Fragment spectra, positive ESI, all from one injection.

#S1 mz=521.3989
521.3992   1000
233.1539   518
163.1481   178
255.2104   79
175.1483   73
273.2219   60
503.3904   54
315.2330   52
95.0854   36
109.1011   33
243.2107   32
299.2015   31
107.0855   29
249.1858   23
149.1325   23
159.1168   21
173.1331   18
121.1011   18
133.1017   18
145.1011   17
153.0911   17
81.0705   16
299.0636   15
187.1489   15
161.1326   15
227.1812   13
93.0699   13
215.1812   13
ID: Ion formula probably C35H53O3+. (p = 0.86). Observed at 12.7 min.
Peak assignments: 95.0854: C7H11+ | 107.0855: C8H11+ | 109.1011: C8H13+ | 149.1325: C11H17+ | 159.1168: C12H15+ | 163.1481: C12H19+ | 175.1483: C13H19+ | 233.1539: C15H21O2+ | 243.2107: C18H27+ | 249.1858: C16H25O2+ | 255.2104: C19H27+ | 273.2219: C19H29O+ | 299.2015: C20H27O2+ | 315.2330: C21H31O2+ | 503.3904: C35H51O2+ loss of H2O | 521.3992: C35H53O3+ (precursor)

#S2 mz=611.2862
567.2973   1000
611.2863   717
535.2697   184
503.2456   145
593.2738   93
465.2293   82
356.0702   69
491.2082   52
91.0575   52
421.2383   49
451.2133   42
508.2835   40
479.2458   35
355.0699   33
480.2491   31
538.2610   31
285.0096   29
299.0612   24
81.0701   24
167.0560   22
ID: Ion C35H39N4O6+, likely [M+H]+ of C35H38N4O6; structure open. Class: Tetrapyrroles and derivatives. (p = 0.96). Observed at 12.1 min.
Peak assignments: 465.2293: C29H29N4O2+ | 491.2082: C30H27N4O3+ | 503.2456: C32H31N4O2+ | 535.2697: C33H35N4O3+ loss of C2H4O3 | 567.2973: C34H39N4O4+ loss of CO2 | 611.2863: C35H39N4O6+ (precursor)
Structure candidates for C35H38N4O6 [M+H]+, most likely first: CCC1c2cc3[nH]c4c(c3C)C(=O)C(C(=O)O)c4c3nc(cc4[nH]c(cc(n2)C1C)c(C(C)=O)c4C)C(C)C3CCC(=O)OC: 19% | CCC1c2cc3[nH]c4c(c3C)C(=O)C(C(=O)OC)c4c3nc(cc4[nH]c(cc(n2)C1C)c(C(C)=O)c4C)C(C)C3CCC(=O)O: 4% | not listed: 77%

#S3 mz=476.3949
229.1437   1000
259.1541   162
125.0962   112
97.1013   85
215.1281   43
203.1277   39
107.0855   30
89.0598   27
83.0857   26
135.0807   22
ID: Ion formula C26H54NO6+; adduct and structure open. (p = 0.98). Observed at 11.8 min.
Peak assignments: 97.1013: C7H13+ | 125.0962: C8H13O+ | 215.1281: C11H19O4+ | 229.1437: C12H21O4+ | 259.1541: C13H23O5+

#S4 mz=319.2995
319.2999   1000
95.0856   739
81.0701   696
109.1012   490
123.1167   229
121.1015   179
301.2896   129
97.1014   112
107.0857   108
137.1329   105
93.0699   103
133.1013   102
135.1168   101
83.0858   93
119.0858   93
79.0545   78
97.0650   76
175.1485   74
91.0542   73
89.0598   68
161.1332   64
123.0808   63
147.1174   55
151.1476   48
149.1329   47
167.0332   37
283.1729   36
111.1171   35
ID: Ion formula C22H39O+; adduct and structure open. (p = 1.00). Observed at 12.3 min.
Peak assignments: 79.0545: C6H7+ | 81.0701: C6H9+ | 83.0858: C6H11+ | 91.0542: C7H7+ | 93.0699: C7H9+ | 95.0856: C7H11+ | 97.0650: C6H9O+ | 97.1014: C7H13+ | 107.0857: C8H11+ | 109.1012: C8H13+ | 111.1171: C8H15+ | 119.0858: C9H11+ | 121.1015: C9H13+ | 123.0808: C8H11O+ | 123.1167: C9H15+ | 133.1013: C10H13+ | 135.1168: C10H15+ | 137.1329: C10H17+ | 147.1174: C11H15+ | 149.1329: C11H17+ | 151.1476: C11H19+ | 161.1332: C12H17+ | 175.1485: C13H19+ | 301.2896: C22H37+ loss of H2O | 319.2999: C22H39O+ (precursor)

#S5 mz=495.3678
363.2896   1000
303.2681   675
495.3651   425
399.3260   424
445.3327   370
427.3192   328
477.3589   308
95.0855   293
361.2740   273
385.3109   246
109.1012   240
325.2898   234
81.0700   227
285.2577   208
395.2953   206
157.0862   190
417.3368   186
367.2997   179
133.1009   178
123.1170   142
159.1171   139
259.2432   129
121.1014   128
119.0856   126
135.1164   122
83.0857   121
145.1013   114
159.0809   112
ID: Ion formula C29H51O6+; adduct and structure open. (p = 0.98). Observed at 11.9 min.
Peak assignments: 81.0700: C6H9+ | 83.0857: C6H11+ | 95.0855: C7H11+ | 109.1012: C8H13+ | 119.0856: C9H11+ | 121.1014: C9H13+ | 123.1170: C9H15+ | 133.1009: C10H13+ | 135.1164: C10H15+ | 145.1013: C11H13+ | 157.0862: C8H13O3+ | 159.0809: C11H11O+ | 159.1171: C12H15+ | 259.2432: C19H31+ | 285.2577: C21H33+ | 303.2681: C21H35O+ | 361.2740: C23H37O3+ | 363.2896: C23H39O3+ | 367.2997: C26H39O+ | 385.3109: C26H41O2+ | 395.2953: C27H39O2+ | 399.3260: C27H43O2+ loss of C2H8O4 | 417.3368: C27H45O3+ loss of C2H6O3 | 445.3327: C28H45O4+ loss of CH6O2 | 477.3589: C29H49O5+ loss of H2O | 495.3651: C29H51O6+ (precursor)

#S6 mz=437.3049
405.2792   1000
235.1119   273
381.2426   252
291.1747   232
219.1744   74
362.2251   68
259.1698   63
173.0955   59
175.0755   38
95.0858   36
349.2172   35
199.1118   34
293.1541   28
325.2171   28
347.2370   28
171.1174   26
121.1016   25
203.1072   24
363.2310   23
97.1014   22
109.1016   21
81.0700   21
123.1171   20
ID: Ion formula C29H41O3+; adduct and structure open. (p = 0.99). Observed at 11.8 min.
Peak assignments: 173.0955: C12H13O+ | 219.1744: C15H23O+ | 235.1119: C17H15O+ | 259.1698: C17H23O2+ | 291.1747: C21H23O+ | 381.2426: C25H33O3+ loss of C4H8 | 405.2792: C28H37O2+ loss of CH4O

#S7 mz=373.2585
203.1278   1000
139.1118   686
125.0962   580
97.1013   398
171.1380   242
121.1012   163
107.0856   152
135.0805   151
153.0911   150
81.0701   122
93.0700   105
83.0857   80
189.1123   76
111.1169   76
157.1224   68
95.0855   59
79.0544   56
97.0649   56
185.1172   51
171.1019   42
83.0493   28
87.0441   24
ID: Ion C20H37O6+, likely [M+H]+ of C20H36O6; structure open. Class: Fatty Acyls. (p = 1.00). Observed at 10.9 min.
Peak assignments: 79.0544: C6H7+ | 81.0701: C6H9+ | 83.0857: C6H11+ | 93.0700: C7H9+ | 95.0855: C7H11+ | 97.0649: C6H9O+ | 97.1013: C7H13+ | 107.0856: C8H11+ | 111.1169: C8H15+ | 121.1012: C9H13+ | 125.0962: C8H13O+ | 135.0805: C9H11O+ | 139.1118: C9H15O+ | 153.0911: C9H13O2+ | 157.1224: C9H17O2+ | 171.1019: C9H15O3+ | 171.1380: C10H19O2+ | 185.1172: C10H17O3+ | 189.1123: C9H17O4+ | 203.1278: C10H19O4+

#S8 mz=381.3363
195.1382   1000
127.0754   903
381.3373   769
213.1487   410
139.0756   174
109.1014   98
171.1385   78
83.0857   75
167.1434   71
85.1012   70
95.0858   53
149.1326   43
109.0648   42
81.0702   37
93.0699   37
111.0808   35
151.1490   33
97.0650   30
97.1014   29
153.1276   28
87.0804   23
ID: Ion formula C24H45O3+; adduct and structure open. (p = 0.93). Observed at 12.2 min.
Peak assignments: 83.0857: C6H11+ | 85.1012: C6H13+ | 95.0858: C7H11+ | 109.0648: C7H9O+ | 109.1014: C8H13+ | 127.0754: C7H11O2+ | 139.0756: C8H11O2+ | 149.1326: C11H17+ | 167.1434: C11H19O+ | 171.1385: C10H19O2+ | 195.1382: C12H19O2+ | 213.1487: C12H21O3+ | 381.3373: C24H45O3+ (precursor)

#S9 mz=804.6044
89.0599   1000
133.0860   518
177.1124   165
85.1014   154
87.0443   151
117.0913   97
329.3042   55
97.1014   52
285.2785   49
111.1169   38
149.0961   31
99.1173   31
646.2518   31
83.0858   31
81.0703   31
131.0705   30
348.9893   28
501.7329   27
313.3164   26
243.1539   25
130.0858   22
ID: Ion C40H86NO14+, likely [M+NH4]+ of C40H82O14; structure open. (p = 0.93). Observed at 11.3 min.
Peak assignments: 85.1014: C6H13+ | 87.0443: C4H7O2+ | 89.0599: C4H9O2+ | 97.1014: C7H13+ | 117.0913: C6H13O2+ | 133.0860: C6H13O3+ | 177.1124: C8H17O4+ | 285.2785: C18H37O2+ | 329.3042: C20H41O3+
Structure candidates for C40H82O14 [M+NH4]+, most likely first: CCCCCCCCCCCCCCOCCOCCOCCOCCOCCOCCOCCOCCOCCOCCOCCOCCOCCO: 49% | not listed: 51%

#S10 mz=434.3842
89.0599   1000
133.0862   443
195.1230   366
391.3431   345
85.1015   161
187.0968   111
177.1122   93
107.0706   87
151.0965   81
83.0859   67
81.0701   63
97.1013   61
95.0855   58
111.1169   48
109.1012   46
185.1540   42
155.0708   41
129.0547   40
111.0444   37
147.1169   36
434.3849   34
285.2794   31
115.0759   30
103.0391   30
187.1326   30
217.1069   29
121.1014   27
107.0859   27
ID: Ion formula C24H52NO5+; adduct and structure open. Class: Organooxygen compounds. (p = 0.99). Observed at 11.4 min.
Peak assignments: 81.0701: C6H9+ | 83.0859: C6H11+ | 85.1015: C6H13+ | 95.0855: C7H11+ | 97.1013: C7H13+ | 107.0706: C4H11O3+ | 109.1012: C8H13+ | 111.1169: C8H15+ | 129.0547: C6H9O3+ | 151.0965: C6H15O4+ | 155.0708: C8H11O3+ | 185.1540: C11H21O2+ | 187.0968: C9H15O4+ | 195.1230: C8H19O5+ | 391.3431: C22H47O5+ loss of C2H5N | 434.3849: C24H52NO5+ (precursor)

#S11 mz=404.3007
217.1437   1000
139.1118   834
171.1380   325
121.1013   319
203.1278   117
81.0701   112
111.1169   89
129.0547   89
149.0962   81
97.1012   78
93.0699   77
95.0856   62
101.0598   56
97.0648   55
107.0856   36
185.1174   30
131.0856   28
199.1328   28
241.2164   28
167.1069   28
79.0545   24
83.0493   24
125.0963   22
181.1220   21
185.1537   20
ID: Ion C21H42NO6+, likely [M+NH4]+ of C21H38O6; structure open. (p = 0.96). Observed at 11.0 min.
Peak assignments: 81.0701: C6H9+ | 93.0699: C7H9+ | 95.0856: C7H11+ | 97.0648: C6H9O+ | 97.1012: C7H13+ | 101.0598: C5H9O2+ | 111.1169: C8H15+ | 121.1013: C9H13+ | 129.0547: C6H9O3+ | 139.1118: C9H15O+ | 149.0962: C10H13O+ | 171.1380: C10H19O2+ | 203.1278: C10H19O4+ | 217.1437: C11H21O4+

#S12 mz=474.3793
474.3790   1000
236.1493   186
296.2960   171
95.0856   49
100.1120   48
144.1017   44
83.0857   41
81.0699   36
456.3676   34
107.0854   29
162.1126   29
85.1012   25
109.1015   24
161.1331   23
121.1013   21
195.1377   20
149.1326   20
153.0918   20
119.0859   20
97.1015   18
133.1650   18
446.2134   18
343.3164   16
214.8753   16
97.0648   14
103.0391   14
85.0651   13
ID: LDGTS 16:0, C26H51NO6, [M+H]+; lyso-DGTS or lyso-DGTA betaine lipid by its class-specific fragments. Observed at 11.5 min.
Peak assignments: 81.0699: C6H9+ | 83.0857: C6H11+ | 85.0651: C5H9O+ | 85.1012: C6H13+ | 95.0856: C7H11+ | 97.0648: C6H9O+ | 97.1015: C7H13+ | 100.1120: C6H14N+ | 103.0391: C4H7O3+ | 107.0854: C8H11+ | 109.1015: C8H13+ | 119.0859: C9H11+ | 121.1013: C9H13+ | 144.1017: C7H14NO2+ | 149.1326: C11H17+ | 153.0918: C9H13O2+ | 161.1331: C12H17+ | 162.1126: C7H16NO3+ | 195.1377: C12H19O2+ | 236.1493: C10H22NO5+ | 296.2960: C19H38NO+ | 456.3676: C26H50NO5+ loss of H2O | 474.3790: C26H52NO6+ (precursor)

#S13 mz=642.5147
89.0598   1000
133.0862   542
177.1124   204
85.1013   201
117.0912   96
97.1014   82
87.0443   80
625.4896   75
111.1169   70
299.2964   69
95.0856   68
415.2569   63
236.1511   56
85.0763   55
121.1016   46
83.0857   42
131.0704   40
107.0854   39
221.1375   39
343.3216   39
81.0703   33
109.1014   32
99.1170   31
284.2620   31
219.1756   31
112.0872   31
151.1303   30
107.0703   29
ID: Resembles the [M+NH4]+ spectrum of Polidocanol (CCCCCCCCCCCCOCCOCCOCCOCCOCCOCCOCCOCCOCCO, m/z 600.4681); the precursor differs by +C3H6. Formula C33H68O10, [M+NH4]+. Reads as C3H6 more (longer chain). The scaffold is a hypothesis. Observed at 11.6 min.
Peak assignments: 83.0857: C6H11+ | 85.1013: C6H13+ | 87.0443: C4H7O2+ | 89.0598: C4H9O2+ | 97.1014: C7H13+ | 99.1170: C7H15+ | 107.0703: C4H11O3+ | 111.1169: C8H15+ | 117.0912: C6H13O2+ | 131.0704: C6H11O3+ | 133.0862: C6H13O3+ | 177.1124: C8H17O4+ | 221.1375: C10H21O5+ | 343.3216: C21H43O3+ | 625.4896: C33H69O10+ loss of NH3

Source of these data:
Source given for the study: environmental samples
Instrument: Q Exactive
Study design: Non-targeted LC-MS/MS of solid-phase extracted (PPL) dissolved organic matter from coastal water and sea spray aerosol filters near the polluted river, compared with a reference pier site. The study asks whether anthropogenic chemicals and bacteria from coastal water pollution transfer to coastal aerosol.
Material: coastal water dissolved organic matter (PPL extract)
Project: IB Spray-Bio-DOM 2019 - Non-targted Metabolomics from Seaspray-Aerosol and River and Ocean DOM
